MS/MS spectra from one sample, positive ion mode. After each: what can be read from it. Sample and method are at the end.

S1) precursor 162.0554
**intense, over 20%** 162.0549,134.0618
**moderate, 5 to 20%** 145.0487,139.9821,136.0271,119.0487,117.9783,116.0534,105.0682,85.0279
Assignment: Composition C9H8NO2+; not identified further. Possibly formed in the source. Estimated probability 0.99. Retention time: 90 s.
Peak assignments: 85.0279: C4H5O2+ (C5H3N lost); 119.0487: C8H7O+ (HNCO lost); 134.0618: C8H8NO+ (CO lost); 162.0549: C9H8NO2+ precursor

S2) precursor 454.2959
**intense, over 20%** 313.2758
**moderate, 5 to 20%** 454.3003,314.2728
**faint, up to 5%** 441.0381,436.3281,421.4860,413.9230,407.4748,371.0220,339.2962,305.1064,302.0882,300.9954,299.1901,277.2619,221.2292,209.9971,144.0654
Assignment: Level 3: LPE 16:0 | C21H44NO7P | [M+H]+. Retention time: 342 s.
Peak assignments: 313.2758: C19H37O3+ (C2H8NO4P lost)

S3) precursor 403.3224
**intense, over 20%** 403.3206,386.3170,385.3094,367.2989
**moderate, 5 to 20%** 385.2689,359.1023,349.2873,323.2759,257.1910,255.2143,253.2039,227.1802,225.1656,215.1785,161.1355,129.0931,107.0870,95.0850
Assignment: Composition C26H43O3+; not identified further. Estimated probability 0.94. Retention time: 267 s.
Peak assignments: 95.0850: C7H11+; 107.0870: C8H11+; 215.1785: C16H23+ (C10H20O3 lost); 227.1802: C17H23+ (C9H20O3 lost); 257.1910: C18H25O+ (C8H18O2 lost); 323.2759: C24H35+ (C2H8O3 lost); 349.2873: C26H37+ (3 H2O lost); 367.2989: C26H39O+ (2 H2O lost); 385.3094: C26H41O2+ (H2O lost); 403.3206: C26H43O3+ precursor

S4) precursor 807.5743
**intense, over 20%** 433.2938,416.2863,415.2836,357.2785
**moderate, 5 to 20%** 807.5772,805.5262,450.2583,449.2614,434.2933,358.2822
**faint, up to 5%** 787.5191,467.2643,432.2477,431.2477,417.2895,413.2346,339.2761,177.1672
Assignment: Composition C48H80NaO8+; not identified further. Likely class: Steroids and steroid derivatives. Estimated probability 1.00. Retention time: 311 s.
Peak assignments: 431.2477: C25H35O6+; 807.5772: C48H80NaO8+ precursor

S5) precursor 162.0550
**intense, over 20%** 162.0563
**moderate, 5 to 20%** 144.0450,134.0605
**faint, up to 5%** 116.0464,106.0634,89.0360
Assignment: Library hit: Jineol; C9H7NO2; [M+H]+; Oc1cnc2c(O)cccc2c1. (Organoheterocyclic compounds > Quinolines and derivatives). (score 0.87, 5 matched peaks). Retention time: 92 s.
Peak assignments: 134.0605: C8H8NO+ (CO lost); 144.0450: C9H6NO+ (H2O lost); 162.0563: C9H8NO2+ precursor

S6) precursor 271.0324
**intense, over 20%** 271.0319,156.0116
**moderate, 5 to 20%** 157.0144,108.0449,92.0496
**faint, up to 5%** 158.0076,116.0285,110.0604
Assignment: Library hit: sulfamethizole; C9H10N4O2S2; [M+H]+; Cc1nnc(NS(=O)(=O)c2ccc(N)cc2)s1. (Benzenoids > Benzene and substituted derivatives). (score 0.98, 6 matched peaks). Retention time: 132 s.
Peak assignments: 92.0496: C6H6N+ (*c1ccc(N)cc1); 108.0449: C6H6NO+ (C3H5N3OS2 lost); 116.0285: C3H6N3S+ (C6H5NO2S lost); 156.0116: C6H6NO2S+ (*S(=O)(=O)c1ccc(N)cc1); 271.0319: C9H11N4O2S2+ precursor

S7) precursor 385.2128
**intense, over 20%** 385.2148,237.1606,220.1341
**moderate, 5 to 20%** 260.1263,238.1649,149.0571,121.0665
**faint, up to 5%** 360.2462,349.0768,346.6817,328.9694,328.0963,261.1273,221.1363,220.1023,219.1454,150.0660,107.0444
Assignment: Composition C22H29N2O4+; not identified further. Estimated probability 0.99. Retention time: 185 s.
Peak assignments: 107.0444: C2H7N2O3+; 121.0665: C8H9O+; 149.0571: C4H9N2O4+; 220.1341: C13H18NO2+ (C9H11NO2 lost); 237.1606: C13H21N2O2+ (C9H8O2 lost); 260.1263: C15H18NO3+ (C7H11NO lost); 385.2148: C22H29N2O4+ precursor

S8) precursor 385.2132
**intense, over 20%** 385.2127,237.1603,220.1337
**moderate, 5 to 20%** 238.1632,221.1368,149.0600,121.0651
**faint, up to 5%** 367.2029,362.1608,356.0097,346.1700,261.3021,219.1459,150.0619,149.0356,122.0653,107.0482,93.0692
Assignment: Composition C22H29N2O4+; not identified further. Estimated probability 0.99. Retention time: 193 s.
Peak assignments: 121.0651: C8H9O+; 149.0600: C9H9O2+; 220.1337: C13H18NO2+ (C9H11NO2 lost); 237.1603: C13H21N2O2+ (C9H8O2 lost); 385.2127: C22H29N2O4+ precursor

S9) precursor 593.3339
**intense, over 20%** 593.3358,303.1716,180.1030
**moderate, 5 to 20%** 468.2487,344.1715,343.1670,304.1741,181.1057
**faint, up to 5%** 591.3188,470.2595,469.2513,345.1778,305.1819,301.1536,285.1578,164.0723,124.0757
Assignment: Likely formula C33H44N4O6 ([M+H]+, ion C33H45N4O6+). Likely class: Tetrapyrroles and derivatives. Estimated probability 0.99. Retention time: 281 s.
Peak assignments: 124.0757: C7H10NO+; 180.1030: C10H14NO2+; 303.1716: C17H23N2O3+; 305.1819: C12H25N4O5+; 468.2487: C26H34N3O5+ (C7H11NO lost); 593.3358: C33H45N4O6+ precursor
Possible structures for C33H44N4O6 [M+H]+ (probability): Urobilinogen, CCC1=C(C)C(Cc2[nH]c(Cc3[nH]c(CC4NC(=O)C(C)=C4CC)c(C)c3CCC(=O)O)c(CCC(=O)O)c2C)NC1=O: 47%; CCC1=C(C)C(Cc2[nH]c(Cc3[nH]c(CC4NC(=O)C(CC)=C4C)c(C)c3CCC(=O)O)c(CCC(=O)O)c2C)NC1=O: 14%; something else: 39%

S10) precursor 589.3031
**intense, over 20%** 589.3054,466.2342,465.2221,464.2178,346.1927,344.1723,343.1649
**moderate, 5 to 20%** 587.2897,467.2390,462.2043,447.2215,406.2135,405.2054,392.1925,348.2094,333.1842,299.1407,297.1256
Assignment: Likely formula C33H40N4O6 ([M+H]+, ion C33H41N4O6+). Likely class: Tetrapyrroles and derivatives. Estimated probability 0.96. Retention time: 242 s.
Peak assignments: 346.1927: C22H24N3O+; 348.2094: C22H26N3O+; 464.2178: C26H30N3O5+ (C7H11NO lost); 465.2221: C30H29N2O3+ (C3H12N2O3 lost); 589.3054: C33H41N4O6+ precursor
Possible structures for C33H40N4O6 [M+H]+ (probability): CC=C1C(=Cc2[nH]c(C=C3N=C(CC4NC(=O)C(CC)=C4C)C(C)=C3CCC(=O)O)c(CCC(=O)O)c2C)NC(=O)C1C (in silico): 12%; something else: 88%

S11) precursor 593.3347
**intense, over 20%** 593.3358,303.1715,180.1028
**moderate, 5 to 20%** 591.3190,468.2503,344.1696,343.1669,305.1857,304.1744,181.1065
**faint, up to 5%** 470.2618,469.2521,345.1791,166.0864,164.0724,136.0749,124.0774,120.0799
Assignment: Likely formula C33H44N4O6 ([M+H]+, ion C33H45N4O6+). Likely class: Tetrapyrroles and derivatives. Estimated probability 0.99. Retention time: 282 s.
Peak assignments: 124.0774: C7H10NO+; 180.1028: C10H14NO2+; 303.1715: C17H23N2O3+; 305.1857: C17H25N2O3+; 593.3358: C33H45N4O6+ precursor
Possible structures for C33H44N4O6 [M+H]+ (probability): Urobilinogen, CCC1=C(C)C(Cc2[nH]c(Cc3[nH]c(CC4NC(=O)C(C)=C4CC)c(C)c3CCC(=O)O)c(CCC(=O)O)c2C)NC1=O: 47%; CCC1=C(C)C(Cc2[nH]c(Cc3[nH]c(CC4NC(=O)C(CC)=C4C)c(C)c3CCC(=O)O)c(CCC(=O)O)c2C)NC1=O: 14%; something else: 39%

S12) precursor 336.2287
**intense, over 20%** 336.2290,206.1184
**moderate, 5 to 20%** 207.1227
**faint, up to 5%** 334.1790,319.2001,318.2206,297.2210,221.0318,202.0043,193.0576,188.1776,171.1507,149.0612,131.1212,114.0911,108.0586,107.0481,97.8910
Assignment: Likely formula C18H29N3O3 ([M+H]+, ion C18H30N3O3+). Likely class: Phenols. Estimated probability 0.97. Retention time: 88 s.
Peak assignments: 149.0612: C9H9O2+ (C9H21N3O lost); 206.1184: C12H16NO2+ (C6H14N2O lost); 318.2206: C18H28N3O2+ (H2O lost); 336.2290: C18H30N3O3+ precursor
Possible structures for C18H29N3O3 [M+H]+ (probability): CC(=O)NCCCCNCCCNC(=O)CCc1ccc(O)cc1 (in silico): 22%; something else: 78%

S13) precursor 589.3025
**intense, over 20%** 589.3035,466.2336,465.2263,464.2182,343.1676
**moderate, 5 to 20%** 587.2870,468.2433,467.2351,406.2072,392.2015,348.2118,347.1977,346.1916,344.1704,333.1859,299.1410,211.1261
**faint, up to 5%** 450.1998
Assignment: Likely formula C33H40N4O6 ([M+H]+, ion C33H41N4O6+). Likely class: Tetrapyrroles and derivatives. Estimated probability 0.96. Retention time: 244 s.
Peak assignments: 333.1859: C23H25O2+; 346.1916: C22H24N3O+; 347.1977: C19H27N2O4+; 348.2118: C15H30N3O6+; 450.1998: C25H28N3O5+ (C8H13NO lost); 464.2182: C26H30N3O5+ (C7H11NO lost); 465.2263: C28H33O6+ (C5H8N4 lost); 466.2336: C26H32N3O5+ (C7H9NO lost); 589.3035: C33H41N4O6+ precursor
Possible structures for C33H40N4O6 [M+H]+ (probability): CC=C1C(=Cc2[nH]c(C=C3N=C(CC4NC(=O)C(CC)=C4C)C(C)=C3CCC(=O)O)c(CCC(=O)O)c2C)NC(=O)C1C (in silico): 12%; something else: 88%

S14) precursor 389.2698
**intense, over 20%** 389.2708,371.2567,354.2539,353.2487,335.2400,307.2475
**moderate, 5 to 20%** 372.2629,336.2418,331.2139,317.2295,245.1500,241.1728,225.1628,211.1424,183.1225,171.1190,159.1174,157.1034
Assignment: Composition C24H37O4+; not identified further. Likely class: Steroids and steroid derivatives. Estimated probability 1.00. Retention time: 255 s.
Peak assignments: 159.1174: C12H15+; 225.1628: C17H21+ (C7H16O4 lost); 317.2295: C24H29+ (H8O4 lost); 335.2400: C24H31O+ (3 H2O lost); 353.2487: C24H33O2+ (2 H2O lost); 371.2567: C24H35O3+ (H2O lost); 389.2708: C24H37O4+ precursor
Possible structures (probability): 3,12-Diketocholanic acid, CC(CCC(=O)O)C1CCC2C3CCC4CC(=O)CCC4(C)C3CC(=O)C12C as [M+H]+: 25%; 3,7-Diketocholanic acid, CC(CCC(=O)O)C1CCC2C3C(=O)CC4CC(=O)CCC4(C)C3CCC12C as [M+H]+: 7%; 7-Ketodeoxycholic acid, CC(CCC(=O)O)C1CCC2C3C(=O)CC4CC(O)CCC4(C)C3CC(O)C12C as [M+H-H2O]+: 4%; something else: 64%

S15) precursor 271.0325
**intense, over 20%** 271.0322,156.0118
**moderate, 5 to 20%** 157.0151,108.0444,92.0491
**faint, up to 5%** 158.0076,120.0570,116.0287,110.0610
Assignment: sulfamethizole, C9H10N4O2S2, [M+H]+, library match (level 2). SMILES Cc1nnc(NS(=O)(=O)c2ccc(N)cc2)s1. Belongs to Benzene and substituted derivatives. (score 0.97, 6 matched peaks). Retention time: 133 s.
Peak assignments: 92.0491: C6H6N+ (*c1ccc(N)cc1); 108.0444: C6H6NO+ (C3H5N3OS2 lost); 116.0287: C3H6N3S+ (C6H5NO2S lost); 156.0118: C6H6NO2S+ (*S(=O)(=O)c1ccc(N)cc1); 271.0322: C9H11N4O2S2+ precursor

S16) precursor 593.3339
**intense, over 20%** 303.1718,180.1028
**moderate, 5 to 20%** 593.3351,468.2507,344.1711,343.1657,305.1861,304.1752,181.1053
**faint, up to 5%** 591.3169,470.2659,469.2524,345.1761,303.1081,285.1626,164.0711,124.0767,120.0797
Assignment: Likely formula C33H44N4O6 ([M+H]+, ion C33H45N4O6+). Likely class: Tetrapyrroles and derivatives. Estimated probability 0.99. Retention time: 280 s.
Peak assignments: 124.0767: C7H10NO+; 164.0711: C9H10NO2+; 180.1028: C10H14NO2+; 303.1718: C17H23N2O3+; 305.1861: C17H25N2O3+; 343.1657: C19H23N2O4+; 593.3351: C33H45N4O6+ precursor
Possible structures for C33H44N4O6 [M+H]+ (probability): Urobilinogen, CCC1=C(C)C(Cc2[nH]c(Cc3[nH]c(CC4NC(=O)C(C)=C4CC)c(C)c3CCC(=O)O)c(CCC(=O)O)c2C)NC1=O: 47%; CCC1=C(C)C(Cc2[nH]c(Cc3[nH]c(CC4NC(=O)C(CC)=C4C)c(C)c3CCC(=O)O)c(CCC(=O)O)c2C)NC1=O: 14%; something else: 39%

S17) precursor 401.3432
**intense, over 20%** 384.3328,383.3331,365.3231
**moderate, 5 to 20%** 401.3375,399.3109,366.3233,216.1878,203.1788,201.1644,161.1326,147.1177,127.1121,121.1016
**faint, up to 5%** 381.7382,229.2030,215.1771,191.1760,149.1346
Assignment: Composition C27H45O2+; not identified further. Estimated probability 0.99. Retention time: 316 s.
Peak assignments: 121.1016: C9H13+; 127.1121: C8H15O+; 147.1177: C11H15+; 161.1326: C12H17+; 201.1644: C15H21+; 203.1788: C15H23+ (C12H22O2 lost); 365.3231: C27H41+ (2 H2O lost); 383.3331: C27H43O+ (H2O lost); 401.3375: C27H45O2+ precursor
Possible structures for C27H44O2 [M+H]+ (probability): alfacalcidol, C=C1C(=CC=C2CCCC3(C)C2CCC3C(C)CCCC(C)C)CC(O)CC1O: 34%; cholesta-5,7-dien-3beta,25-diol, CC(CCCC(C)(C)O)C1CCC2C3=CC=C4CC(O)CCC4(C)C3CCC21C: 11%; 3beta-hydroxy-5-cholesten-26-al, CC(C=O)CCCC(C)C1CCC2C3CC=C4CC(O)CCC4(C)C3CCC12C: 10%; 25-epoxycholesterol, CC(CCC1OC1(C)C)C1CCC2C3CC=C4CC(O)CCC4(C)C3CCC12C: 6%; something else: 39%

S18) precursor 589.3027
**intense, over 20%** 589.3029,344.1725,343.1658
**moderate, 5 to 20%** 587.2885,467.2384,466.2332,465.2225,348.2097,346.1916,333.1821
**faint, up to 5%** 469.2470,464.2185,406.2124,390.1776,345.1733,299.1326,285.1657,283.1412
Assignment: Likely formula C33H40N4O6 ([M+H]+, ion C33H41N4O6+). Likely class: Tetrapyrroles and derivatives. Estimated probability 0.93. Retention time: 241 s.
Peak assignments: 333.1821: C18H25N2O4+; 343.1658: C19H23N2O4+; 346.1916: C22H24N3O+; 348.2097: C22H26N3O+; 406.2124: C24H28N3O3+ (C9H13NO3 lost); 465.2225: C30H29N2O3+ (C3H12N2O3 lost); 466.2332: C26H32N3O5+ (C7H9NO lost); 467.2384: C30H31N2O3+ (C3H10N2O3 lost); 589.3029: C33H41N4O6+ precursor
Possible structures for C33H40N4O6 [M+H]+ (probability): CC=C1C(=Cc2[nH]c(C=C3N=C(CC4NC(=O)C(CC)=C4C)C(C)=C3CCC(=O)O)c(CCC(=O)O)c2C)NC(=O)C1C (in silico): 12%; something else: 88%

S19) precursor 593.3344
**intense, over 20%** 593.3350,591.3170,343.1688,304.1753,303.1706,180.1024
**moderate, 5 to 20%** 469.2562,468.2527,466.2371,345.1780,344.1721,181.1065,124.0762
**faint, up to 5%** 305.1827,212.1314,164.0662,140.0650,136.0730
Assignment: Likely formula C33H44N4O6 ([M+H]+, ion C33H45N4O6+). Likely class: Tetrapyrroles and derivatives. Estimated probability 0.97. Retention time: 276 s.
Peak assignments: 124.0762: C7H10NO+; 136.0730: C3H10N3O3+; 164.0662: C4H10N3O4+; 180.1024: C10H14NO2+; 303.1706: C17H23N2O3+; 469.2562: C28H37O6+ (C5H8N4 lost); 593.3350: C33H45N4O6+ precursor
Possible structures for C33H44N4O6 [M+H]+ (probability): Urobilinogen, CCC1=C(C)C(Cc2[nH]c(Cc3[nH]c(CC4NC(=O)C(C)=C4CC)c(C)c3CCC(=O)O)c(CCC(=O)O)c2C)NC1=O: 47%; CCC1=C(C)C(Cc2[nH]c(Cc3[nH]c(CC4NC(=O)C(CC)=C4C)c(C)c3CCC(=O)O)c(CCC(=O)O)c2C)NC1=O: 14%; something else: 39%

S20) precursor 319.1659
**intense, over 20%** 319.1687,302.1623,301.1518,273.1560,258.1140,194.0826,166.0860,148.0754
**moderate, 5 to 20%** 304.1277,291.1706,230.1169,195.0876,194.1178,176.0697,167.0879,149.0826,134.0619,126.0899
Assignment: Likely formula C17H22N2O4 ([M+H]+, ion C17H23N2O4+). Estimated probability 0.92. Retention time: 194 s.
Peak assignments: 134.0619: C8H8NO+ (C9H15NO3 lost); 148.0754: C9H10NO+ (C8H13NO3 lost); 149.0826: C6H13O4+ (C11H10N2 lost); 166.0860: C9H12NO2+ (C8H11NO2 lost); 176.0697: C10H10NO2+ (C7H13NO2 lost); 194.0826: C10H12NO3+ (C7H11NO lost); 194.1178: C11H16NO2+ (C6H7NO2 lost); 230.1169: C14H16NO2+ (C3H7NO2 lost); 258.1140: C15H16NO3+ (C2H7NO lost); 291.1706: C16H23N2O3+ (CO lost); 319.1687: C17H23N2O4+ precursor

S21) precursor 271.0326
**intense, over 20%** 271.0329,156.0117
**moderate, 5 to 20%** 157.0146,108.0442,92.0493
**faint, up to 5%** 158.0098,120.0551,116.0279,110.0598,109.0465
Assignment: sulfamethizole, C9H10N4O2S2, [M+H]+, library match (level 2). SMILES Cc1nnc(NS(=O)(=O)c2ccc(N)cc2)s1. (Benzenoids > Benzene and substituted derivatives). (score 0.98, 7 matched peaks). Retention time: 134 s.
Peak assignments: 92.0493: C6H6N+ (*c1ccc(N)cc1); 108.0442: C6H6NO+ (C3H5N3OS2 lost); 116.0279: C3H6N3S+ (C6H5NO2S lost); 156.0117: C6H6NO2S+ (*S(=O)(=O)c1ccc(N)cc1); 158.0098: C6H8NS2+ (C3H3N3O2 lost); 271.0329: C9H11N4O2S2+ precursor

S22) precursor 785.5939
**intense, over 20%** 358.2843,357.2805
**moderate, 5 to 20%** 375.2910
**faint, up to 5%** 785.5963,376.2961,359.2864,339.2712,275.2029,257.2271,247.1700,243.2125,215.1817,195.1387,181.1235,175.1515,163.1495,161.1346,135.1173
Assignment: Composition C48H81O8+; not identified further. Likely class: Steroids and steroid derivatives. Estimated probability 1.00. Retention time: 311 s.
Peak assignments: 357.2805: C24H37O2+; 375.2910: C24H39O3+; 785.5963: C48H81O8+ precursor
Possible structures for C24H40O4 [2M+H]+ (probability): ChenoDeoxyCholic acid, CC(CCC(=O)O)C1CCC2C3C(O)CC4CC(O)CCC4(C)C3CCC12C: 30%; Hyodeoxycholic acid, CC(CCC(=O)O)C1CCC2C3CC(O)C4CC(O)CCC4(C)C3CCC12C: 6%; something else: 64%

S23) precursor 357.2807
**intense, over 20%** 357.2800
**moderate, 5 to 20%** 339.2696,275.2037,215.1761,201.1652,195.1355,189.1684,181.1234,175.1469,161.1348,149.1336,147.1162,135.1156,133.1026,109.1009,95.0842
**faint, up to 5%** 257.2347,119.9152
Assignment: Precursor ion composition C24H37O2+; no structure assigned. Retention time: 261 s.
Peak assignments: 95.0842: C7H11+; 109.1009: C8H13+; 133.1026: C10H13+; 135.1156: C10H15+; 147.1162: C11H15+; 149.1336: C11H17+; 175.1469: C13H19+ (C11H18O2 lost); 181.1234: C11H17O2+ (C13H20 lost); 201.1652: C15H21+ (C9H16O2 lost); 275.2037: C18H27O2+ (C6H10 lost); 339.2696: C24H35O+ (H2O lost); 357.2800: C24H37O2+ precursor

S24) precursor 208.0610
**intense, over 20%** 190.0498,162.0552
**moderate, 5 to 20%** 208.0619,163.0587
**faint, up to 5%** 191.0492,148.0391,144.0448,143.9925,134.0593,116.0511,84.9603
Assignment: Composition C10H10NO4+; not identified further. Estimated probability 1.00. Retention time: 91 s.
Peak assignments: 162.0552: C9H8NO2+ (CH2O2 lost); 190.0498: C10H8NO3+ (H2O lost); 208.0619: C10H10NO4+ precursor

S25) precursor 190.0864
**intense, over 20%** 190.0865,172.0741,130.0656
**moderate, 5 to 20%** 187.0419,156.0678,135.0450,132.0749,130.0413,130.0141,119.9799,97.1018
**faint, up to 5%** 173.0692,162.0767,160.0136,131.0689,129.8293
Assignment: Likely formula C11H11NO2 ([M+H]+, ion C11H12NO2+). Likely class: Indoles and derivatives. Estimated probability 0.93. Retention time: 201 s.
Peak assignments: 130.0656: C9H8N+ (C2H4O2 lost); 135.0450: C8H7O2+ (C3H5N lost); 190.0865: C11H12NO2+ precursor
Possible structures for C11H11NO2 [M+H]+ (probability): Indole-3-propionic acid, O=C(O)CCc1c[nH]c2ccccc12: 33%; something else: 67%

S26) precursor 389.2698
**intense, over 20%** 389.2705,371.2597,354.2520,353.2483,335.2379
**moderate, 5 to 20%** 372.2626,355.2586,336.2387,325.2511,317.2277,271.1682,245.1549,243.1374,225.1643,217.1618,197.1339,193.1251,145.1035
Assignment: Composition C24H37O4+; not identified further. Likely class: Steroids and steroid derivatives. Estimated probability 1.00. Retention time: 254 s.
Peak assignments: 197.1339: C15H17+ (C9H20O4 lost); 225.1643: C17H21+ (C7H16O4 lost); 243.1374: C16H19O2+ (C8H18O2 lost); 245.1549: C16H21O2+ (C8H16O2 lost); 271.1682: C18H23O2+ (C6H14O2 lost); 317.2277: C24H29+ (H8O4 lost); 325.2511: C23H33O+ (CH2O2 + H2O lost); 335.2379: C24H31O+ (3 H2O lost); 353.2483: C24H33O2+ (2 H2O lost); 371.2597: C24H35O3+ (H2O lost); 389.2705: C24H37O4+ precursor

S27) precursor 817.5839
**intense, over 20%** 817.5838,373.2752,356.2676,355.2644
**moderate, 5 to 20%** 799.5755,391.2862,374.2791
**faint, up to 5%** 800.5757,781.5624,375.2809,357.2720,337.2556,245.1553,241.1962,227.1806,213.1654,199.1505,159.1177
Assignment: Composition C48H81O10+; not identified further. Likely class: Steroids and steroid derivatives. Estimated probability 1.00. Retention time: 273 s.
Peak assignments: 245.1553: C16H21O2+; 355.2644: C24H35O2+; 373.2752: C24H37O3+; 391.2862: C24H39O4+; 799.5755: C48H79O9+ (H2O lost); 817.5838: C48H81O10+ precursor
Possible structures for C24H40O5 [2M+H]+ (probability): cholic acid, CC(CCC(=O)O)C1CCC2C3C(O)CC4CC(O)CCC4(C)C3CC(O)C12C: 30%; something else: 70%

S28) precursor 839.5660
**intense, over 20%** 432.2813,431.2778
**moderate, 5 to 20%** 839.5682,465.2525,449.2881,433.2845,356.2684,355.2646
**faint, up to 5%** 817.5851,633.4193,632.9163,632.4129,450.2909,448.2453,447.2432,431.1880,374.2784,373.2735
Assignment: Composition C48H80NaO10+; not identified further. Likely class: Steroids and steroid derivatives. Estimated probability 1.00. Retention time: 272 s.
Peak assignments: 465.2525: C25H37O8+; 839.5682: C48H80NaO10+ precursor

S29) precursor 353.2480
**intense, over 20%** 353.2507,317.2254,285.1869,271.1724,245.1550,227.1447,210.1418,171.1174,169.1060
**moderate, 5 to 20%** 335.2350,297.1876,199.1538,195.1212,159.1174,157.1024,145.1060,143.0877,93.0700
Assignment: Ion formula probably C24H33O2+. Possibly formed in the source. Estimated probability 0.55. Retention time: 253 s.
Peak assignments: 93.0700: C7H9+; 157.1024: C12H13+ (C12H20O2 lost); 159.1174: C12H15+ (C12H18O2 lost); 171.1174: C13H15+ (C11H18O2 lost); 227.1447: C16H19O+ (C8H14O lost); 245.1550: C16H21O2+ (C8H12 lost); 271.1724: C18H23O2+ (C6H10 lost); 285.1869: C19H25O2+ (C5H8 lost); 297.1876: C20H25O2+ (C4H8 lost); 317.2254: C24H29+ (2 H2O lost); 335.2350: C24H31O+ (H2O lost); 353.2507: C24H33O2+ precursor

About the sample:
Sample origin: Homo sapiens
Mass spectrometer: impact
This injection: method: C18 reverse phase, ESI positive, Maxis Impact HD; material: feces; extract: ethanol-water (9:1); time: day 12; clinical group: healthy
Dataset: Malawi Legume Study
Repository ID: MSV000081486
